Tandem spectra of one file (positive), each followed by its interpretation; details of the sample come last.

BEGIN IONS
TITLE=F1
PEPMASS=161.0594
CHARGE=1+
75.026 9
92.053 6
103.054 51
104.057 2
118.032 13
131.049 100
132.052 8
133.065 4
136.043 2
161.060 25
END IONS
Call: Composition C10H9O2+; not identified further. Confidence 1.00. Observed at 10.6 min.
Peak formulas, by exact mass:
- m/z 103.054 C8H7+
- m/z 131.049 C9H7O+
- m/z 161.060 C10H9O2+ (precursor)

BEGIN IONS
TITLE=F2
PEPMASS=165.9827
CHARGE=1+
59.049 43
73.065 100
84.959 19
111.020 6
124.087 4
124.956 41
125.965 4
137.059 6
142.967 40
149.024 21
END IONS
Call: No confident match or formula. Observed at 10.6 min.

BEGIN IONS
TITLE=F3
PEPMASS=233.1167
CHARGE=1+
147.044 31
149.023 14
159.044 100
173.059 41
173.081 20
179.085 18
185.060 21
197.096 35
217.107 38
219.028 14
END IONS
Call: Ion C14H17O3+, likely [M+H]+ of C14H16O3; structure open. Confidence 0.95. Observed at 10.6 min.
Peak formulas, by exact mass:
- m/z 147.044 C9H7O2+
- m/z 149.023 C8H5O3+
- m/z 159.044 C10H7O2+
- m/z 173.059 C11H9O2+
- m/z 179.085 C14H11+
- m/z 185.060 C12H9O2+
- m/z 197.096 C14H13O+

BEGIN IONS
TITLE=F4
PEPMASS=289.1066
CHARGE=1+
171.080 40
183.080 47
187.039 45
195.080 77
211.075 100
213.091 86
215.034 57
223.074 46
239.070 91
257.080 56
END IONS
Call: Ion C16H17O5+, likely [M+H]+ of C16H16O5; structure open. Confidence 0.95. Observed at 10.6 min.
Peak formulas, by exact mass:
- m/z 171.080 C12H11O+
- m/z 183.080 C13H11O+
- m/z 187.039 C11H7O3+
- m/z 195.080 C14H11O+
- m/z 211.075 C14H11O2+
- m/z 213.091 C14H13O2+
- m/z 215.034 C12H7O4+
- m/z 223.074 C15H11O2+
- m/z 239.070 C15H11O3+
- m/z 257.080 C15H13O4+

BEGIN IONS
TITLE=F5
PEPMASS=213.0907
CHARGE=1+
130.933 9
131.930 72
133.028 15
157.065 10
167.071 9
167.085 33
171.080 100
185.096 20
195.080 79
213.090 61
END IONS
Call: Composition C14H13O2+; not identified further. Confidence 1.00. Observed at 10.7 min.
Peak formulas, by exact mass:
- m/z 133.028 C8H5O2+
- m/z 157.065 C11H9O+
- m/z 167.085 C13H11+
- m/z 171.080 C12H11O+
- m/z 185.096 C13H13O+
- m/z 195.080 C14H11O+
- m/z 213.090 C14H13O2+ (precursor)

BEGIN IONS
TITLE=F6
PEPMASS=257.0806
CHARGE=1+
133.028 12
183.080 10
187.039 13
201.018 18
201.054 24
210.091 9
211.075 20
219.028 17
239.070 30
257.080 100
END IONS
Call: Composition C15H13O4+; not identified further. Confidence 1.00. Observed at 10.7 min.
Peak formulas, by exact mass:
- m/z 133.028 C8H5O2+
- m/z 183.080 C13H11O+
- m/z 187.039 C11H7O3+
- m/z 201.054 C12H9O3+
- m/z 211.075 C14H11O2+
- m/z 239.070 C15H11O3+
- m/z 257.080 C15H13O4+ (precursor)

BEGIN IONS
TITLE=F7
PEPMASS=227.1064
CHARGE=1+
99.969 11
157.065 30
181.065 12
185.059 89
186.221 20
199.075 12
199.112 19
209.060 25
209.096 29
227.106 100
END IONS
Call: Ion C15H15O2+, likely [M+H]+ of C15H14O2; structure open. Confidence 0.92. Observed at 10.7 min.
Peak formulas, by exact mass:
- m/z 157.065 C11H9O+
- m/z 181.065 C13H9O+
- m/z 185.059 C12H9O2+
- m/z 199.075 C13H11O2+
- m/z 199.112 C14H15O+
- m/z 209.096 C15H13O+
- m/z 227.106 C15H15O2+ (precursor)
Structure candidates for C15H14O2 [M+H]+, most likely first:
- Deoxylapachol, CC(C)=CCC1=CC(=O)c2ccccc2C1=O, p=0.35
- 2-(2-methylbut-3-en-2-yl)naphthalene-1,4-dione, C=CC(C)(C)C1=CC(=O)c2ccccc2C1=O, p=0.15
- not listed, p=0.50

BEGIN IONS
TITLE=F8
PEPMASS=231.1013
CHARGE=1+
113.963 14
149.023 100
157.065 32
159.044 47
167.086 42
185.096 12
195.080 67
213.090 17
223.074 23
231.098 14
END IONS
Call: Composition C14H15O3+; not identified further. Confidence 1.00. Observed at 10.7 min.
Peak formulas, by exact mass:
- m/z 149.023 C8H5O3+
- m/z 157.065 C11H9O+
- m/z 159.044 C10H7O2+
- m/z 167.086 C13H11+
- m/z 185.096 C13H13O+
- m/z 195.080 C14H11O+
- m/z 213.090 C14H13O2+

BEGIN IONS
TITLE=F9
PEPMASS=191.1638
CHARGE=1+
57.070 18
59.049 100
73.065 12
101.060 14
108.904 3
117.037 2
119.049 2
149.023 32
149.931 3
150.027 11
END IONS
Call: Ion C10H23O3+, likely [M+H]+ of C10H22O3; structure open. Confidence 0.97. Observed at 10.7 min.
Peak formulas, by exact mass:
- m/z 57.070 C4H9+
- m/z 59.049 C3H7O+
- m/z 73.065 C4H9O+
- m/z 101.060 C5H9O2+
Structure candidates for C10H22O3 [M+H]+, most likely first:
- 1-(1-butoxypropan-2-yloxy)propan-2-ol, CCCCOCC(C)OCC(C)O, p=0.17
- 3-(3-butoxypropoxy)propan-1-ol, CCCCOCCCOCCCO (in silico), p=0.03
- not listed, p=0.80

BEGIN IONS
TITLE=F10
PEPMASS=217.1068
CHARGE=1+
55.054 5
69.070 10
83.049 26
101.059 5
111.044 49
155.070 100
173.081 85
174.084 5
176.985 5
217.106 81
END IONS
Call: Composition C10H17O5+; not identified further. Confidence 0.99. Observed at 10.7 min.
Peak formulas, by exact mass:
- m/z 55.054 C4H7+
- m/z 69.070 C5H9+
- m/z 83.049 C5H7O+
- m/z 101.059 C5H9O2+
- m/z 111.044 C6H7O2+
- m/z 155.070 C8H11O3+
- m/z 173.081 C8H13O4+
- m/z 217.106 C10H17O5+ (precursor)

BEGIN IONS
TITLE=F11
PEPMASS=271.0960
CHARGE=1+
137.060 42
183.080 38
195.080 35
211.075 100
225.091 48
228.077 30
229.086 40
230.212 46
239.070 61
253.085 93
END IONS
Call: Composition C16H15O4+; not identified further. Confidence 1.00. Observed at 10.7 min.
Peak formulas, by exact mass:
- m/z 137.060 C8H9O2+
- m/z 183.080 C13H11O+
- m/z 195.080 C14H11O+
- m/z 211.075 C14H11O2+
- m/z 225.091 C15H13O2+
- m/z 229.086 C14H13O3+
- m/z 239.070 C15H11O3+
- m/z 253.085 C16H13O3+

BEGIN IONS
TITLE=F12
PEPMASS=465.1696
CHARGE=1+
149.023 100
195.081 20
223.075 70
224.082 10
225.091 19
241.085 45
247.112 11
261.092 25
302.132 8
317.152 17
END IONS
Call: Composition C30H25O5+; not identified further. Confidence 0.95. Observed at 10.7 min.
Peak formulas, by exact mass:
- m/z 149.023 C8H5O3+
- m/z 195.081 C14H11O+
- m/z 223.075 C15H11O2+
- m/z 225.091 C15H13O2+
- m/z 241.085 C15H13O3+
- m/z 247.112 C18H15O+
- m/z 261.092 C18H13O2+
- m/z 317.152 C22H21O2+

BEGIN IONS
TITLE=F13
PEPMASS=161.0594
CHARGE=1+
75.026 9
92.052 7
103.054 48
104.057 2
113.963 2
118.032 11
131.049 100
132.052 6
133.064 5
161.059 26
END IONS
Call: Composition C10H9O2+; not identified further. Confidence 1.00. Observed at 10.8 min.
Peak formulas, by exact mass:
- m/z 103.054 C8H7+
- m/z 131.049 C9H7O+
- m/z 133.064 C9H9O+
- m/z 161.059 C10H9O2+ (precursor)

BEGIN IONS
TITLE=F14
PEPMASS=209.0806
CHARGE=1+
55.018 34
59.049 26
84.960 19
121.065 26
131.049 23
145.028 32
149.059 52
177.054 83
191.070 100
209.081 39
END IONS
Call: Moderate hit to Sinapaldehyde, O=CC=Cc1cc(OC)c(O)c(OC)c1; C11H12O4 as [M+H]+. The formula is firmer than the structure. (Phenols). Observed at 10.8 min.
Peak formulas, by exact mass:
- m/z 55.018 C3H3O+
- m/z 121.065 C8H9O+
- m/z 131.049 C9H7O+
- m/z 145.028 C9H5O2+
- m/z 149.059 C9H9O2+
- m/z 177.054 C10H9O3+
- m/z 191.070 C11H11O3+
- m/z 209.081 C11H13O4+ (precursor)

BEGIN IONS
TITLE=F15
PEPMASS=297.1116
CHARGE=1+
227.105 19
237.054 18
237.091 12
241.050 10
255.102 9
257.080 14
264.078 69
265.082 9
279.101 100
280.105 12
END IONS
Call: Ion C18H17O4+, likely [M+H]+ of C18H16O4; structure open. Confidence 0.98. Observed at 10.8 min.
Peak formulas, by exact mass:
- m/z 227.105 C15H15O2+
- m/z 237.054 C15H9O3+
- m/z 237.091 C16H13O2+
- m/z 241.050 C14H9O4+
- m/z 255.102 C16H15O3+
- m/z 257.080 C15H13O4+
- m/z 279.101 C18H15O3+
Structure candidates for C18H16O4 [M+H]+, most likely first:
- Cc1coc2c1C(=O)C(=O)c1c-2ccc2c1CCCC2(C)O, p=0.42
- 5-hydroxy-2,2-dimethyl-7-phenylchromene-6-carboxylic acid, CC1(C)C=Cc2c(cc(-c3ccccc3)c(C(=O)O)c2O)O1, p=0.04
- not listed, p=0.54

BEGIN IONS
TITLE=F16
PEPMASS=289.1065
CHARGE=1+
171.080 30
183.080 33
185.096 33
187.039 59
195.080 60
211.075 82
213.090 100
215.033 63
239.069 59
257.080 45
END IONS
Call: Ion C16H17O5+, likely [M+H]+ of C16H16O5; structure open. Confidence 0.87. Observed at 10.8 min.
Peak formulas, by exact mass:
- m/z 171.080 C12H11O+
- m/z 183.080 C13H11O+
- m/z 185.096 C13H13O+
- m/z 187.039 C11H7O3+
- m/z 195.080 C14H11O+
- m/z 211.075 C14H11O2+
- m/z 213.090 C14H13O2+
- m/z 215.033 C12H7O4+
- m/z 239.069 C15H11O3+
- m/z 257.080 C15H13O4+

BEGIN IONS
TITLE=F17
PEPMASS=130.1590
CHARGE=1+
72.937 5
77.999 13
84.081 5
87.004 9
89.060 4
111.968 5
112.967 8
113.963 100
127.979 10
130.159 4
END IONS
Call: Not annotated. Observed at 10.9 min.

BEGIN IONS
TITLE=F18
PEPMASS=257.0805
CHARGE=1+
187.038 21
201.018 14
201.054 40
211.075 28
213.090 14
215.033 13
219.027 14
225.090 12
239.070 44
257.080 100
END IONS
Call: Composition C15H13O4+; not identified further. Confidence 1.00. Observed at 10.9 min.
Peak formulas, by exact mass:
- m/z 187.038 C11H7O3+
- m/z 201.054 C12H9O3+
- m/z 211.075 C14H11O2+
- m/z 213.090 C14H13O2+
- m/z 215.033 C12H7O4+
- m/z 239.070 C15H11O3+
- m/z 257.080 C15H13O4+ (precursor)

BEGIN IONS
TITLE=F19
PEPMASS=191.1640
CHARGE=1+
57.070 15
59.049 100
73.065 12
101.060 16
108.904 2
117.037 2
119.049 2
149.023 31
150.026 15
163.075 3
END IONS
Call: Ion C10H23O3+, likely [M+H]+ of C10H22O3; structure open. Class: Organooxygen compounds. Confidence 0.97. Observed at 10.9 min.
Peak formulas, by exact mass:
- m/z 57.070 C4H9+
- m/z 59.049 C3H7O+
- m/z 73.065 C4H9O+
- m/z 101.060 C5H9O2+
Structure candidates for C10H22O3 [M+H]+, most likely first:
- 1-(1-butoxypropan-2-yloxy)propan-2-ol, CCCCOCC(C)OCC(C)O, p=0.17
- 3-(3-butoxypropoxy)propan-1-ol, CCCCOCCCOCCCO (in silico), p=0.03
- not listed, p=0.80

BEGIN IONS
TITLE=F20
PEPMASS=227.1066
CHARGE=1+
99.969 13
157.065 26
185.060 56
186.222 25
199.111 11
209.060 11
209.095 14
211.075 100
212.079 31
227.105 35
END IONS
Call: Composition C15H15O2+; not identified further. Confidence 0.94. Observed at 10.9 min.
Peak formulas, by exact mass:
- m/z 157.065 C11H9O+
- m/z 185.060 C12H9O2+
- m/z 199.111 C14H15O+
- m/z 209.095 C15H13O+
- m/z 211.075 C14H11O2+
- m/z 227.105 C15H15O2+ (precursor)

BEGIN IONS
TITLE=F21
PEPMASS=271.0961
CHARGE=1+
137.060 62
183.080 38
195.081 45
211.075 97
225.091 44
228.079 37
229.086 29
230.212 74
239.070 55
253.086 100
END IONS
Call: Composition C16H15O4+; not identified further. Confidence 0.97. Observed at 10.9 min.
Peak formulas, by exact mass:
- m/z 137.060 C8H9O2+
- m/z 183.080 C13H11O+
- m/z 195.081 C14H11O+
- m/z 211.075 C14H11O2+
- m/z 225.091 C15H13O2+
- m/z 229.086 C14H13O3+
- m/z 239.070 C15H11O3+
- m/z 253.086 C16H13O3+

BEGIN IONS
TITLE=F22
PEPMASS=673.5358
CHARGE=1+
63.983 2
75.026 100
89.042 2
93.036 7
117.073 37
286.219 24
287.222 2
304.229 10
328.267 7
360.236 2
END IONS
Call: Unassigned. Observed at 10.9 min.

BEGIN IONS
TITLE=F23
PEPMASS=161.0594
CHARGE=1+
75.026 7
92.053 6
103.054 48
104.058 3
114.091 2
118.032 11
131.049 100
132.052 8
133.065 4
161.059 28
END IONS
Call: Composition C10H9O2+; not identified further. Confidence 1.00. Observed at 11.0 min.
Peak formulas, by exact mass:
- m/z 103.054 C8H7+
- m/z 131.049 C9H7O+
- m/z 161.059 C10H9O2+ (precursor)

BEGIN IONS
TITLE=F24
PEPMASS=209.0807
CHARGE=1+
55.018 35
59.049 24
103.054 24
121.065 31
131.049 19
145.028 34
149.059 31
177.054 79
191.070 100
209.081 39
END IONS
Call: C11H12O4, [M+H]+: Sinapaldehyde or an isomer (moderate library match). COc1cc(C=CC=O)cc(OC)c1O. Compound class: Benzenoids / Phenols. Observed at 11.0 min.
Peak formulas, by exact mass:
- m/z 55.018 C3H3O+
- m/z 103.054 C8H7+
- m/z 121.065 C8H9O+
- m/z 131.049 C9H7O+
- m/z 145.028 C9H5O2+
- m/z 149.059 C9H9O2+
- m/z 177.054 C10H9O3+
- m/z 191.070 C11H11O3+
- m/z 209.081 C11H13O4+ (precursor)

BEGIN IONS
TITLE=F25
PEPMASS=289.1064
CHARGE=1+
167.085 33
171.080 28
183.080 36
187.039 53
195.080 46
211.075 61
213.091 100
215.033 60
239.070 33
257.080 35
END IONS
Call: Ion C16H17O5+, likely [M+H]+ of C16H16O5; structure open. Confidence 0.87. Observed at 11.0 min.
Peak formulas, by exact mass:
- m/z 167.085 C13H11+
- m/z 171.080 C12H11O+
- m/z 183.080 C13H11O+
- m/z 187.039 C11H7O3+
- m/z 195.080 C14H11O+
- m/z 211.075 C14H11O2+
- m/z 213.091 C14H13O2+
- m/z 215.033 C12H7O4+
- m/z 239.070 C15H11O3+
- m/z 257.080 C15H13O4+

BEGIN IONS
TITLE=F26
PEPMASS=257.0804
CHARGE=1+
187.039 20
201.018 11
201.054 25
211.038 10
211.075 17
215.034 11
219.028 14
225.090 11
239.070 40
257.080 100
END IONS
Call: Composition C15H13O4+; not identified further. Confidence 1.00. Observed at 11.0 min.
Peak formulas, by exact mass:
- m/z 187.039 C11H7O3+
- m/z 201.054 C12H9O3+
- m/z 211.038 C13H7O3+
- m/z 211.075 C14H11O2+
- m/z 215.034 C12H7O4+
- m/z 239.070 C15H11O3+
- m/z 257.080 C15H13O4+ (precursor)

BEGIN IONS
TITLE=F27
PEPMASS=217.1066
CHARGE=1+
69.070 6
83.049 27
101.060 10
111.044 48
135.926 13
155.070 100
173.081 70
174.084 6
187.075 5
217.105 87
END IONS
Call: Composition C10H17O5+; not identified further. Confidence 0.99. Observed at 11.1 min.
Peak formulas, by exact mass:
- m/z 69.070 C5H9+
- m/z 83.049 C5H7O+
- m/z 101.060 C5H9O2+
- m/z 111.044 C6H7O2+
- m/z 155.070 C8H11O3+
- m/z 173.081 C8H13O4+
- m/z 217.105 C10H17O5+ (precursor)

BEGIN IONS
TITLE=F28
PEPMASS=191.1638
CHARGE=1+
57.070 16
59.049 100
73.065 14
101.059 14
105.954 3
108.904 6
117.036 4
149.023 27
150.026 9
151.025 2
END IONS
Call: Ion C10H23O3+, likely [M+H]+ of C10H22O3; structure open. Class: Organooxygen compounds. Confidence 0.97. Observed at 11.1 min.
Peak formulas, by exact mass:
- m/z 57.070 C4H9+
- m/z 59.049 C3H7O+
- m/z 73.065 C4H9O+
- m/z 101.059 C5H9O2+
Structure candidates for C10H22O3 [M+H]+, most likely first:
- 1-(1-butoxypropan-2-yloxy)propan-2-ol, CCCCOCC(C)OCC(C)O, p=0.17
- 3-(3-butoxypropoxy)propan-1-ol, CCCCOCCCOCCCO (in silico), p=0.03
- not listed, p=0.80

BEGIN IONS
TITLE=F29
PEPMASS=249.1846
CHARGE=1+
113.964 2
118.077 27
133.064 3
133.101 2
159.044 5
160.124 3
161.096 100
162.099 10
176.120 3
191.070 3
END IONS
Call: Composition C16H25O2+; not identified further. May be an in-source fragment. Confidence 0.98. Observed at 11.1 min.
Peak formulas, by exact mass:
- m/z 161.096 C11H13O+

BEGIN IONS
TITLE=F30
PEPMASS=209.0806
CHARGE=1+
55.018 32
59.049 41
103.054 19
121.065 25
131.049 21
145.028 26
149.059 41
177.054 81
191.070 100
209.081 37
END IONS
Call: Composition C11H13O4+; not identified further. Confidence 1.00. Observed at 11.2 min.
Peak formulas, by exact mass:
- m/z 55.018 C3H3O+
- m/z 59.049 C3H7O+
- m/z 103.054 C8H7+
- m/z 121.065 C8H9O+
- m/z 131.049 C9H7O+
- m/z 145.028 C9H5O2+
- m/z 149.059 C9H9O2+
- m/z 177.054 C10H9O3+
- m/z 191.070 C11H11O3+
- m/z 209.081 C11H13O4+ (precursor)
Structure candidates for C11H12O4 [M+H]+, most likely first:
- Sinapaldehyde, COc1cc(C=CC=O)cc(OC)c1O, p=0.19
- Methyl ferulate, COC(=O)C=Cc1ccc(O)c(OC)c1, p=0.06
- not listed, p=0.75

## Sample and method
Organisms in the study include: Bacteria, Fungi
Mass spectrometer: Q Exactive Plus
Extract: 50% methanol soak
Material: wood shavings extract
Method: reverse phase LC-MS/MS, Q Exactive Plus
Project: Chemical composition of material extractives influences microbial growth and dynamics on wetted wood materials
